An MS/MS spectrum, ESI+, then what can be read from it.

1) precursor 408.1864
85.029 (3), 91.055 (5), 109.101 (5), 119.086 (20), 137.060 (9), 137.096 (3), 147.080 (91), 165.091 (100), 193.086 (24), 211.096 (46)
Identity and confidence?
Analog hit: a known compound | CC1=C(COC2OC(CO)C(O)C(O)C2O)C(C(CO)C(=O)O)CC1 | [M+NH4]+ | delta +27.9949 | +CO. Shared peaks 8, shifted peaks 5. That gives C17H26O10 ([M+NH4]+). The formula is firmer than the structure. CE 27.5.
Annotated peaks: 91.055 = C7H7+ | 109.101 = C8H13+ | 119.086 = C9H11+ | 137.096 = C9H13O+ | 147.080 = C10H11O+ | 165.091 = C10H13O2+ | 193.086 = C11H13O3+ | 211.096 = C11H15O4+

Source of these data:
Species named by the depositors: Illicium henryi
Mass spectrometer: Q Exactive
Project: Reference metabolome of Illicium henryi, several tissues, redundant spectra removed
